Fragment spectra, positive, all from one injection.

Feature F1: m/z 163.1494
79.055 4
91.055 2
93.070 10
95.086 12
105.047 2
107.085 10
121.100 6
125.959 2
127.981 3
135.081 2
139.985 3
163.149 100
Composition C12H19+; not identified further. May be an in-source fragment. Estimated probability 1.00. Retention 4.9 min.
Peak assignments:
  163.149 C12H19+ (precursor)
  121.100 C9H13+ (C3H6 lost)
  107.085 C8H11+ (C4H8 lost)
  95.086 C7H11+ (C5H8 lost)
  93.070 C7H9+ (C5H10 lost)
  91.055 C7H7+ (C5H12 lost)
  79.055 C6H7+ (C6H12 lost)

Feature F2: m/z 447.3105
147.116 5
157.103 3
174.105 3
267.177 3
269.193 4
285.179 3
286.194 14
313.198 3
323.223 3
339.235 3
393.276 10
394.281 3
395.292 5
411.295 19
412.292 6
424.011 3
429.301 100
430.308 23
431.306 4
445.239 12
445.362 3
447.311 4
Composition C27H43O5+; not identified further. Estimated probability 0.97. Retention 5.0 min.
Peak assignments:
  447.311 C27H43O5+ (precursor)
  429.301 C27H41O4+ (H2O lost)
  411.295 C27H39O3+ (2 H2O lost)
  147.116 C11H15+

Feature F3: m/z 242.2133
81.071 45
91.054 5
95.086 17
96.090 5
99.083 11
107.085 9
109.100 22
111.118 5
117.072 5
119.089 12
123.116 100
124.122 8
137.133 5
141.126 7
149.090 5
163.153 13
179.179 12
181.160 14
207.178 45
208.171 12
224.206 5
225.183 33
Composition C14H28NO2+; not identified further. Estimated probability 0.92. Retention 5.1 min.
Peak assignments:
  208.171 C13H22NO+ (CH6O lost)
  181.160 C12H21O+ (C2H7NO lost)
  179.179 C13H23+ (CH5NO2 lost)
  137.133 C10H17+
  123.116 C9H15+
  111.118 C8H15+
  109.100 C8H13+
  107.085 C8H11+
  95.086 C7H11+
  91.054 C7H7+
  81.071 C6H9+

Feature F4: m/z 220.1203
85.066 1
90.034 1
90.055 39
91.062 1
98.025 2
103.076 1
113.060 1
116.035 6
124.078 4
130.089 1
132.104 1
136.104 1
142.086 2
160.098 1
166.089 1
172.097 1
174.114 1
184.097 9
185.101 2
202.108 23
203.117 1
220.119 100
Composition C9H18NO5+; not identified further. Estimated probability 1.00. Retention 1.2 min.
Peak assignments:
  220.119 C9H18NO5+ (precursor)
  202.108 C9H16NO4+ (H2O lost)
  184.097 C9H14NO3+ (2 H2O lost)
  142.086 C7H12NO2+ (C2H6O3 lost)
  124.078 C7H10NO+ (C2H8O4 lost)
  116.035 C4H6NO3+
  98.025 C4H4NO2+
  90.055 C3H8NO2+

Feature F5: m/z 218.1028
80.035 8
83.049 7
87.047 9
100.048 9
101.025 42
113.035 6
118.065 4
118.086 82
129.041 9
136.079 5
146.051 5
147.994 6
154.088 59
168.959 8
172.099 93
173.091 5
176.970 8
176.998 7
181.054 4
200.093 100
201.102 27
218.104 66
Likely formula C9H15NO5 ([M+H]+, ion C9H16NO5+). Class: Carboxylic acids and derivatives. Estimated probability 0.95. Retention 1.9 min.
Ranked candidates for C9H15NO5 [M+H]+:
  2-(3-carboxypropanoylamino)-3-methylbutanoic acid, CC(C)C(NC(=O)CCC(=O)O)C(=O)O: 0.60
  other: 0.40
Peak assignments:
  218.104 C9H16NO5+ (precursor)
  200.093 C9H14NO4+ (H2O lost)
  172.099 C8H14NO3+ (CH2O2 lost)
  154.088 C8H12NO2+ (CH2O2 + H2O lost)
  118.086 C5H12NO2+
  101.025 C4H5O3+
  83.049 C5H7O+
  80.035 CH6NO3+

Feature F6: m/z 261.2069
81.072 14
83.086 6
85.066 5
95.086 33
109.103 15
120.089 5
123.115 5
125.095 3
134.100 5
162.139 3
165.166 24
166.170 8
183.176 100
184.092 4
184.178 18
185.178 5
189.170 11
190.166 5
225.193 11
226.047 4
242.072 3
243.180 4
Likely formula C14H28O4 ([M+H]+, ion C14H29O4+). Estimated probability 0.95. Retention 4.7 min.
Ranked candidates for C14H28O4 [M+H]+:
  3,11-dihydroxy-6,8-dimethyldodecanoic acid, CC(O)CCC(C)CC(C)CCC(O)CC(=O)O: 0.17
  3,14-dihydroxymyristic acid, O=C(O)CC(O)CCCCCCCCCCCO: 0.07
  CCCCCCCCCC(O)CC(O)CC(=O)O (in silico): 0.06
  Ipurolic acid, CCCC(O)CCCCCCCC(O)CC(=O)O: 0.04
  3,5-dihydroxy-6,8,8-trimethylundecanoic acid, CCCC(C)(C)CC(C)C(O)CC(O)CC(=O)O: 0.03
  other: 0.63
Peak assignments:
  183.176 C12H23O+ (C2H6O3 lost)
  165.166 C12H21+ (C2H8O4 lost)
  109.103 C8H13+
  95.086 C7H11+
  85.066 C5H9O+
  83.086 C6H11+
  81.072 C6H9+

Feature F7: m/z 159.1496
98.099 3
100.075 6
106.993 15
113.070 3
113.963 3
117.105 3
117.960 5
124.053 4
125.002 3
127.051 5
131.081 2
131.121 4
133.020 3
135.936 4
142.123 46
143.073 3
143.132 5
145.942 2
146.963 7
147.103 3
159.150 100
Likely formula C8H18N2O ([M+H]+, ion C8H19N2O+). Estimated probability 0.94. Retention 0.6 min.
Ranked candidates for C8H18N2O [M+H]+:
  putrescine-C4:0, CCCC(=O)NCCCCN: 0.13
  N-isobutyrylputrescine, CC(C)C(=O)NCCCCN: 0.04
  other: 0.83
Peak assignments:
  159.150 C8H19N2O+ (precursor)
  142.123 C8H16NO+ (NH3 lost)
  100.075 C5H10NO+ (C3H9N lost)

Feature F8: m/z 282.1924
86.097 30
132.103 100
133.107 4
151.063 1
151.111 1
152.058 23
Likely formula C12H27NO6 ([M+H]+, ion C12H28NO6+). Estimated probability 0.96. Retention 0.5 min.
Ranked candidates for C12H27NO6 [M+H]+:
  OCCOCCOCCOCCN(CCO)CCO: 0.12
  OCCOCCNCCOCCOCCOCCO: 0.06
  other: 0.82
Peak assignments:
  132.103 C6H14NO2+
  86.097 C5H12N+

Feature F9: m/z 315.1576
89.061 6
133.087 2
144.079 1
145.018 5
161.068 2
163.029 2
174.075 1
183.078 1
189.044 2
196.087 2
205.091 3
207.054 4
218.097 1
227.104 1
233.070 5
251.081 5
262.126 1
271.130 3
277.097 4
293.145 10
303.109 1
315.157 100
No confident match or formula. Retention 3.0 min.

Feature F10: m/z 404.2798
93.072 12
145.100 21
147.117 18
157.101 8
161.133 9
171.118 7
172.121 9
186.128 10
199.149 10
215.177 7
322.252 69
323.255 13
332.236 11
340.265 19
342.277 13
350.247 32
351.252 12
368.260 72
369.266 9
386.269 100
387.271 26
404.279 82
Composition C24H38NO4+; not identified further. Class: Steroids and steroid derivatives. Estimated probability 1.00. Retention 4.9 min.
Peak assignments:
  404.279 C24H38NO4+ (precursor)
  386.269 C24H36NO3+ (H2O lost)
  368.260 C24H34NO2+ (2 H2O lost)
  340.265 C23H34NO+ (CH2O2 + H2O lost)
  199.149 C15H19+
  186.128 C13H16N+
  171.118 C13H15+
  161.133 C12H17+
  157.101 C12H13+
  147.117 C11H15+

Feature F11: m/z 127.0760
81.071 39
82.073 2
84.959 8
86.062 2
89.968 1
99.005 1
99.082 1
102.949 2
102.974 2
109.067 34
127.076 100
Likely formula C7H10O2 ([M+H]+, ion C7H11O2+). Estimated probability 0.93. Retention 0.6 min.
Ranked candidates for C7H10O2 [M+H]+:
  CC1CC(C)C(=O)C1=O: 0.30
  1-Cyclohexene-1-carboxylic acid, O=C(O)C1=CCCCC1: 0.11
  3,4-Dimethyl-1,2-cyclopentanedione, CC1CC(=O)C(=O)C1C: 0.05
  3-Methyl-1,2-cyclohexanedione, CC1CCCC(=O)C1=O: 0.05
  3,3-dimethylcyclopentane-1,2-dione, CC1(C)CCC(=O)C1=O: 0.03
  other: 0.46
Peak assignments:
  127.076 C7H11O2+ (precursor)
  109.067 C7H9O+ (H2O lost)
  81.071 C6H9+ (CH2O2 lost)

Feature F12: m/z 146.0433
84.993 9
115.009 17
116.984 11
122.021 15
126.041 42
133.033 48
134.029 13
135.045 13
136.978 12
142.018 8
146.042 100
No confident match or formula. Retention 2.0 min.

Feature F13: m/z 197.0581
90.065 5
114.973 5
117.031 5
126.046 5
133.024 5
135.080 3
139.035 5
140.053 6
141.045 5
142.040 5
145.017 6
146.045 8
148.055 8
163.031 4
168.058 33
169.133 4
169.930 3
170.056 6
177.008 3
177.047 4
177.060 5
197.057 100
No confident match or formula. Retention 2.5 min.

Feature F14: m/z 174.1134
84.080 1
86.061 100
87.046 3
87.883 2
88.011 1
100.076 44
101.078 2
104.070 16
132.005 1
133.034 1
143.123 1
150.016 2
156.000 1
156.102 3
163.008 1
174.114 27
Likely formula C8H15NO3 ([M+H]+, ion C8H16NO3+). Class: Carboxylic acids and derivatives. Estimated probability 0.98. Retention 1.7 min.
Peak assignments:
  174.114 C8H16NO3+ (precursor)
  104.070 C4H10NO2+ (C4H6O lost)
  100.076 C5H10NO+ (C3H6O2 lost)
  86.061 C4H8NO+ (C4H8O2 lost)

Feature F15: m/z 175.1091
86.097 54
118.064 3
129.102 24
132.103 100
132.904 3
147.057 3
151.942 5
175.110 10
Likely formula C7H14N2O3 ([M+H]+, ion C7H15N2O3+). Class: Carboxylic acids and derivatives. Estimated probability 1.00. Retention 2.2 min.
Ranked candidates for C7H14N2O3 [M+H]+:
  CC(C)CC(NC(N)=O)C(=O)O: 0.43
  2-(carbamoylamino)-3-methylpentanoic acid, CCC(C)C(NC(N)=O)C(=O)O: 0.09
  other: 0.48
Peak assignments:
  175.110 C7H15N2O3+ (precursor)
  132.103 C6H14NO2+ (HNCO lost)
  129.102 C6H13N2O+ (CH2O2 lost)
  86.097 C5H12N+ (C2H3NO3 lost)

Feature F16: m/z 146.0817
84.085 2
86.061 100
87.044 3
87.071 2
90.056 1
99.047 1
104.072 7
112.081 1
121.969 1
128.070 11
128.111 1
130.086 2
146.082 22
[M+H]+, C6H11NO3, CC(=O)NCCCC(=O)O, 4-acetamidobutanoate [level 2]. Compound class: Organic acids and derivatives > Carboxylic acids and derivatives. Retention 0.5 min.
Peak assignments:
  146.082 C6H12NO3+ (precursor)
  104.072 C4H10NO2+ (C2H2O lost)
  87.044 C4H7O2+ (piece *CCCC(=O)O)
  86.061 C4H8NO+ (piece *CCNC(C)=O)

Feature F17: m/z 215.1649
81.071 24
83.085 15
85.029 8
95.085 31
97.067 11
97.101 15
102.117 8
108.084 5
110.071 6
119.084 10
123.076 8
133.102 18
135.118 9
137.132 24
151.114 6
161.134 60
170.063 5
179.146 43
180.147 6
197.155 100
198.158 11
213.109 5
Likely formula C12H22O3 ([M+H]+, ion C12H23O3+). Estimated probability 0.97. Retention 5.2 min.
Peak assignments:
  197.155 C12H21O2+ (H2O lost)
  161.134 C12H17+ (3 H2O lost)
  151.114 C10H15O+ (C2H8O2 lost)
  137.132 C10H17+ (C2H6O3 lost)
  135.118 C10H15+ (C2H8O3 lost)
  97.101 C7H13+
  97.067 C6H9O+
  95.085 C7H11+
  85.029 C4H5O2+
  83.085 C6H11+
  81.071 C6H9+

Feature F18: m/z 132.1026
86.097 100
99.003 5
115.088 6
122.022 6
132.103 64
Likely formula C6H13NO2 ([M+H]+, ion C6H14NO2+). Class: Carboxylic acids and derivatives. Estimated probability 0.97. Retention 2.2 min.
Ranked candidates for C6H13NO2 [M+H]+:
  Isoleucine, CCC(C)C(N)C(=O)O: 0.27
  Leucine, CC(C)CC(N)C(=O)O: 0.05
  other: 0.68
Peak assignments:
  132.103 C6H14NO2+ (precursor)
  86.097 C5H12N+ (CH2O2 lost)

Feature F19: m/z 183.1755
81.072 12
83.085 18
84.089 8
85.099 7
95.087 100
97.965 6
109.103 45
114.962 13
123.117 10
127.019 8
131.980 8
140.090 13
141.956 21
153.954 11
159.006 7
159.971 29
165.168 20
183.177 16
Composition C12H23O+; not identified further. Estimated probability 0.96. Retention 4.7 min.
Ranked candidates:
  Dodecanoic acid, CCCCCCCCCCCC(=O)O as [M+H-H2O]+: 0.28
  Geosmin, CC1CCCC2(C)CCCCC12O as [M+H]+: 0.06
  other: 0.66
Peak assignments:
  183.177 C12H23O+ (precursor)
  123.117 C9H15+ (C3H8O lost)
  109.103 C8H13+ (C4H10O lost)
  95.087 C7H11+ (C5H12O lost)
  83.085 C6H11+

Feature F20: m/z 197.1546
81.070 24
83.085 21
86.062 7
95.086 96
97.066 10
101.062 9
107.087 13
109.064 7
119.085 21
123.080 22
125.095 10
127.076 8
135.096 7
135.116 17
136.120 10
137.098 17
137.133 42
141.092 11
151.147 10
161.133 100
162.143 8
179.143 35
Composition C12H21O2+; not identified further. Estimated probability 1.00. Possibly an in-source product of F17. Retention 5.2 min.
Peak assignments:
  179.143 C12H19O+ (H2O lost)
  161.133 C12H17+ (2 H2O lost)
  141.092 C8H13O2+ (C4H8 lost)
  137.133 C10H17+ (C2H4O2 lost)
  137.098 C9H13O+ (C3H8O lost)
  135.116 C10H15+ (C2H6O2 lost)
  127.076 C7H11O2+ (C5H10 lost)
  123.080 C8H11O+ (C4H10O lost)
  119.085 C9H11+ (C3H10O2 lost)
  107.087 C8H11+ (C4H10O2 lost)
  97.066 C6H9O+
  95.086 C7H11+
  83.085 C6H11+
  81.070 C6H9+

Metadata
Organism or sample type: Homo sapiens
Acquired on: maXis impact HD
Material: stool (fecal swab)
Method: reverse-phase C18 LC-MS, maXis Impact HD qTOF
Extract: 90% ethanol-water
Dataset: American Gut Phase 1 - Metabolomics
Repository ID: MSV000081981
